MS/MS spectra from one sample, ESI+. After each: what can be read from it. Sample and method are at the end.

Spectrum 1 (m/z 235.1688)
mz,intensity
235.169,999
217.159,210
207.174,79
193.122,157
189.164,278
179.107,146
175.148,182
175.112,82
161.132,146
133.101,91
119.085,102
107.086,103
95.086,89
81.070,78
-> Ion formula C15H23O2+; adduct and structure open. Estimated probability 1.00. RT = 1091 s.
Peak formulas, by exact mass: 81.070 C6H9+ | 95.086 C7H11+ | 107.086 C8H11+ | 119.085 C9H11+ | 133.101 C10H13+ | 161.132 C12H17+ loss of C3H6O2 | 175.112 C12H15O+ loss of C3H8O | 175.148 C13H19+ loss of C2H4O2 | 179.107 C11H15O2+ loss of C4H8 | 189.164 C14H21+ loss of CH2O2 | 193.122 C12H17O2+ loss of C3H6 | 207.174 C14H23O+ loss of CO | 217.159 C15H21O+ loss of H2O | 235.169 C15H23O2+ (precursor)

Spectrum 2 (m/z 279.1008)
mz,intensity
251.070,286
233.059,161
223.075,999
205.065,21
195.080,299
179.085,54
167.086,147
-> C18H15O3+; most likely C18H14O3 as [M+H]+. No structure assigned. Estimated probability 0.94. RT = 1097 s.
Peak formulas, by exact mass: 167.086 C13H11+ | 179.085 C14H11+ | 195.080 C14H11O+ loss of C4H4O2 | 223.075 C15H11O2+ loss of C3H4O | 233.059 C16H9O2+ loss of C2H6O | 251.070 C16H11O3+ loss of C2H4
Ranked candidates for C18H14O3 [M+H]+: 0.34 2-ethoxy-3-phenylnaphthalene-1,4-dione, CCOC1=C(c2ccccc2)C(=O)c2ccccc2C1=O | 0.12 2-ethoxy-6-phenylnaphthalene-1,4-dione, CCOC1=CC(=O)c2cc(-c3ccccc3)ccc2C1=O | 0.05 2-(4-ethoxyphenyl)naphthalene-1,4-dione, CCOc1ccc(C2=CC(=O)c3ccccc3C2=O)cc1 | 0.03 2-ethoxy-5-phenylnaphthalene-1,4-dione, CCOC1=CC(=O)c2c(cccc2-c2ccccc2)C1=O | 0.46 something else

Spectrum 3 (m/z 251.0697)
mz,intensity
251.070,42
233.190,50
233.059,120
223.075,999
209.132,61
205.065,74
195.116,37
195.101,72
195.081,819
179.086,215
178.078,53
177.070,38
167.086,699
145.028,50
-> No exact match. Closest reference: 1-Hydroxyanthraquinone, O=C1c2ccccc2C(=O)c2c(O)cccc21 ([M+H]+ 225.0546), shifted by +26.0157 (+C2H2). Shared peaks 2, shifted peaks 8. Ion C16H11O3+, neutral C16H10O3. The link is tentative. May be an in-source fragment of scan 2. RT = 1100 s.
Peak formulas, by exact mass: 167.086 C13H11+ loss of C3O3 | 177.070 C14H9+ loss of C2H2O3 | 179.086 C14H11+ loss of C2O3 | 195.081 C14H11O+ loss of C2O2 | 205.065 C15H9O+ loss of CH2O2 | 223.075 C15H11O2+ loss of CO | 233.059 C16H9O2+ loss of H2O | 251.070 C16H11O3+ (precursor)

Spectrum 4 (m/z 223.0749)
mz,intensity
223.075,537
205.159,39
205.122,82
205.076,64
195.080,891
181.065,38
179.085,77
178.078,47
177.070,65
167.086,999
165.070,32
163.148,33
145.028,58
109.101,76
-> Ion formula C15H11O2+; adduct and structure open. Estimated probability 1.00. RT = 1100 s.
Peak formulas, by exact mass: 145.028 C9H5O2+ loss of C6H6 | 167.086 C13H11+ loss of C2O2 | 177.070 C14H9+ loss of CH2O2 | 179.085 C14H11+ loss of CO2 | 195.080 C14H11O+ loss of CO | 223.075 C15H11O2+ (precursor)

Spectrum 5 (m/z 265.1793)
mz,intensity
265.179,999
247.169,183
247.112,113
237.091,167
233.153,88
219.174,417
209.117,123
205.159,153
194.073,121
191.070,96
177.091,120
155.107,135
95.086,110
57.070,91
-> Ion formula C16H25O3+; adduct and structure open. Estimated probability 0.99. RT = 1101 s.
Peak formulas, by exact mass: 57.070 C4H9+ | 95.086 C7H11+ | 155.107 C9H15O2+ | 177.091 C11H13O2+ loss of C5H12O | 205.159 C14H21O+ loss of C2H4O2 | 209.117 C12H17O3+ loss of C4H8 | 219.174 C15H23O+ loss of CH2O2 | 233.153 C15H21O2+ loss of CH4O | 247.169 C16H23O2+ loss of H2O | 265.179 C16H25O3+ (precursor)

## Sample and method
Mass spectrometer: Q Exactive HF
Material: river surface water
Method: LC-HRMS Q Exactive HF, positive mode
Extract: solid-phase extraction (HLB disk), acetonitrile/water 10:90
Setting: river, Luxembourg monitoring
Title: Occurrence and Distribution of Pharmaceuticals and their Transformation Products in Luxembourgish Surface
